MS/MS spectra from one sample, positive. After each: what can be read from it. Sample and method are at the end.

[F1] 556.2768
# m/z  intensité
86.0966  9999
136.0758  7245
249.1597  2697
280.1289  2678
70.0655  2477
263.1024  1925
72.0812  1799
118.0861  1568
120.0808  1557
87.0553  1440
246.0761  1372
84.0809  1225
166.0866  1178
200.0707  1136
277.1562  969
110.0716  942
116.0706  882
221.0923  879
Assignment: The ion is C28H38N5O7+. Class: Polypeptides. Confidence 0.98. Retention time: 150 s.
Peak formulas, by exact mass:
- 280.1289 C13H18N3O4+
- 277.1562 C15H21N2O3+
- 263.1024 C13H15N2O4+
- 249.1597 C14H21N2O2+
- 221.0923 C11H13N2O3+
- 200.0707 C12H10NO2+
- 166.0866 C9H12NO2+
- 136.0758 C8H10NO+
- 120.0808 C8H10N+
- 118.0861 C5H12NO2+
- 116.0706 C5H10NO2+
- 110.0716 C5H8N3+
- 87.0553 C3H7N2O+
- 86.0966 C5H12N+
- 84.0809 C5H10N+
- 72.0812 C4H10N+
- 70.0655 C4H8N+

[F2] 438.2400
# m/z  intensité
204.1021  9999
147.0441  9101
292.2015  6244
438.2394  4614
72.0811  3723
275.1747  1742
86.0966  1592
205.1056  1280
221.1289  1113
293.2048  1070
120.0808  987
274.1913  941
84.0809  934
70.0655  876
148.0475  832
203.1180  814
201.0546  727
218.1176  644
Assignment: Level 3: C25H31N3O4 | [M+H]+ | Dicoumaroyl Spermidine or isomer | O=C(C=Cc1ccc(O)cc1)NCCCCNCCCNC(=O)C=Cc1ccc(O)cc1. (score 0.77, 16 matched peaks). Retention time: 151 s.
Peak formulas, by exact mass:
- 438.2394 precursor
- 292.2015 C16H26N3O2+
- 275.1747 C16H23N2O2+
- 274.1913 C16H24N3O+
- 221.1289 C12H17N2O2+
- 204.1021 C12H14NO2+
- 203.1180 C12H15N2O+
- 147.0441 C9H7O2+
- 72.0811 C4H10N+

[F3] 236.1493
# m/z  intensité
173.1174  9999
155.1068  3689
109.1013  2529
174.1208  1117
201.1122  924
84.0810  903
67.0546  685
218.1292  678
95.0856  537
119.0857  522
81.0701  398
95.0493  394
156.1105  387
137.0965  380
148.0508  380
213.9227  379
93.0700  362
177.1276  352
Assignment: Ion C10H22NO5+, likely [M+NH4]+ of C10H18O5; structure open. Confidence 0.96. Retention time: 151 s.
Structure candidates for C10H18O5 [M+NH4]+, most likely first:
- 2-Hydroxydecanedioic acid, O=C(O)CCCCCCCC(O)C(=O)O 0.24
- not listed 0.76
Peak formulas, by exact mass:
- 201.1122 C10H17O4+ (H2O + NH3 lost)
- 173.1174 C9H17O3+ (CH5NO2 lost)
- 155.1068 C9H15O2+ (CH7NO3 lost)
- 119.0857 C9H11+
- 109.1013 C8H13+
- 95.0856 C7H11+
- 67.0546 C5H7+

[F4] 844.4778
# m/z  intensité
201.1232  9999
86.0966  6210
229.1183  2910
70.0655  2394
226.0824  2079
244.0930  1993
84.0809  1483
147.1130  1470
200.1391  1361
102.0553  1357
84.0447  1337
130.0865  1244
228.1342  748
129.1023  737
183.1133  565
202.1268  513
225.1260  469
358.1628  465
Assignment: Ion C37H66N9O13+, likely [M+H]+ of C37H65N9O13; structure open. Confidence 0.93. Retention time: 151 s.
Peak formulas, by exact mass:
- 228.1342 C10H18N3O3+
- 201.1232 C9H17N2O3+
- 200.1391 C9H18N3O2+
- 183.1133 C9H15N2O2+
- 147.1130 C6H15N2O2+
- 130.0865 C6H12NO2+
- 129.1023 C6H13N2O+
- 102.0553 C4H8NO2+
- 86.0966 C5H12N+
- 84.0809 C5H10N+
- 84.0447 C4H6NO+
- 70.0655 C4H8N+

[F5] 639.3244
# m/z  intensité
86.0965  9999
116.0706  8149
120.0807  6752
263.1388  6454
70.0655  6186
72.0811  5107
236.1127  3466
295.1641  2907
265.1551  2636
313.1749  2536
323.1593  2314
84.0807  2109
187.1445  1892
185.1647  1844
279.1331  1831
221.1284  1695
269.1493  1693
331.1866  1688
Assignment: Ion C30H47N4O11+, likely [M+H]+ of C30H46N4O11; structure open. Class: Carboxylic acids and derivatives. Confidence 0.92. Retention time: 153 s.
Structure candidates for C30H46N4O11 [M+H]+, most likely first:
- CC(C)CC(NC(=O)C(NCC(=O)C(O)C(O)C(O)CO)C(C)O)C(=O)NC(Cc1ccccc1)C(=O)N1CCCC1C(=O)O (in silico) 0.11
- CCC(C)C(NC(=O)C(NCC(=O)C(O)C(O)C(O)CO)C(C)O)C(=O)NC(Cc1ccccc1)C(=O)N1CCCC1C(=O)O (in silico) 0.10
- not listed 0.79
Peak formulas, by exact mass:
- 331.1866 C15H27N2O6+
- 323.1593 C16H23N2O5+
- 313.1749 C15H25N2O5+
- 295.1641 C15H23N2O4+
- 279.1331 C14H19N2O4+
- 269.1493 C13H21N2O4+
- 265.1551 C14H21N2O3+
- 263.1388 C14H19N2O3+
- 236.1127 C9H18NO6+
- 221.1284 C12H17N2O2+
- 187.1445 C9H19N2O2+
- 185.1647 C10H21N2O+
- 120.0807 C8H10N+
- 116.0706 C5H10NO2+
- 86.0965 C5H12N+
- 84.0807 C5H10N+
- 72.0811 C4H10N+
- 70.0655 C4H8N+

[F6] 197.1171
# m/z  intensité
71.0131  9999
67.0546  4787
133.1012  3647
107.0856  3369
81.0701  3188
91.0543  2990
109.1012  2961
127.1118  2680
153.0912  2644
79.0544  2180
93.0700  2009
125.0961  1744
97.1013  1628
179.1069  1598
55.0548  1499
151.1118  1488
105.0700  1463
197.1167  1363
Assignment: The ion is C11H17O3+. Confidence 0.99. Retention time: 155 s.
Peak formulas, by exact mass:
- 197.1167 precursor
- 179.1069 C11H15O2+ (H2O lost)
- 153.0912 C9H13O2+ (C2H4O lost)
- 151.1118 C10H15O+ (CH2O2 lost)
- 127.1118 C8H15O+ (C3H2O2 lost)
- 125.0961 C8H13O+ (C3H4O2 lost)
- 109.1012 C8H13+ (C3H4O3 lost)
- 107.0856 C8H11+ (C3H6O3 lost)
- 105.0700 C8H9+ (C3H8O3 lost)
- 97.1013 C7H13+
- 93.0700 C7H9+
- 91.0543 C7H7+
- 81.0701 C6H9+
- 79.0544 C6H7+
- 71.0131 C3H3O2+
- 67.0546 C5H7+
- 55.0548 C4H7+

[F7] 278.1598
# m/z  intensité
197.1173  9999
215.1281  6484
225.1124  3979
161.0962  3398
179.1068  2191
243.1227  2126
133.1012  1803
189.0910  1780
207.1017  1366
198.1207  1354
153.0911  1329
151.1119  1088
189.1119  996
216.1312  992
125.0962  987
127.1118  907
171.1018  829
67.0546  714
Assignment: Ion C12H24NO6+, likely [M+NH4]+ of C12H20O6; structure open. Confidence 0.97. Retention time: 156 s.
Structure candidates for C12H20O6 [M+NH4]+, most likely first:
- O=C(O)CCCCCCCC(=O)CC(O)C(=O)O (in silico) 0.14
- 8-[(2S,4S)-2,4-dihydroxy-3-oxooxolan-2-yl]octanoic acid, O=C(O)CCCCCCCC1(O)OCC(O)C1=O 0.09
- not listed 0.77
Peak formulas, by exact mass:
- 243.1227 C12H19O5+ (H2O + NH3 lost)
- 225.1124 C12H17O4+ (2 H2O + NH3 lost)
- 215.1281 C11H19O4+ (CH5NO2 lost)
- 207.1017 C12H15O3+ (H9NO3 lost)
- 197.1173 C11H17O3+ (CH7NO3 lost)
- 189.1119 C9H17O4+ (C3H7NO2 lost)
- 189.0910 C12H13O2+ (H11NO4 lost)
- 179.1068 C11H15O2+ (CH9NO4 lost)
- 171.1018 C9H15O3+
- 161.0962 C11H13O+
- 153.0911 C9H13O2+
- 151.1119 C10H15O+
- 127.1118 C8H15O+
- 125.0962 C8H13O+
- 67.0546 C5H7+

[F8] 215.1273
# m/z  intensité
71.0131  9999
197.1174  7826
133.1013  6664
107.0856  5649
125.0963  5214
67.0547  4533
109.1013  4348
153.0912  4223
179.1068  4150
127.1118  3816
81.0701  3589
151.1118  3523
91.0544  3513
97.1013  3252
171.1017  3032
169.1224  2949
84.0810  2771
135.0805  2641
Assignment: Level 4: C11H19O4+. Co-elutes with F7, which gives this ion as a fragment: possibly formed in the source. Retention time: 157 s.
Peak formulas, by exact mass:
- 197.1174 C11H17O3+ (H2O lost)
- 179.1068 C11H15O2+ (2 H2O lost)
- 171.1017 C9H15O3+ (C2H4O lost)
- 169.1224 C10H17O2+ (CH2O2 lost)
- 153.0912 C9H13O2+ (C2H6O2 lost)
- 151.1118 C10H15O+ (CH2O2 + H2O lost)
- 135.0805 C9H11O+ (C2H8O3 lost)
- 127.1118 C8H15O+ (C3H4O3 lost)
- 125.0963 C8H13O+ (C3H6O3 lost)
- 109.1013 C8H13+
- 107.0856 C8H11+
- 97.1013 C7H13+
- 91.0544 C7H7+
- 81.0701 C6H9+
- 71.0131 C3H3O2+
- 67.0547 C5H7+

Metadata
Organism: Mus musculus
Mass spectrometer: Q Exactive
Preparation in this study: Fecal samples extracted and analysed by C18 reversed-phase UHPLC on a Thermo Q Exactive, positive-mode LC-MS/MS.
Sample metadata: method: C18 RP UHPLC, Q Exactive, positive mode; treatment: sleep disruption; material: feces; latitude and longitude as deposited: 42.06 N, 87.67 W; strain: C57BL/6N; time: before sleep disruption; medium: regular chow diet
Dataset: ONR MouseStudy
Tags: Sleep Disruption
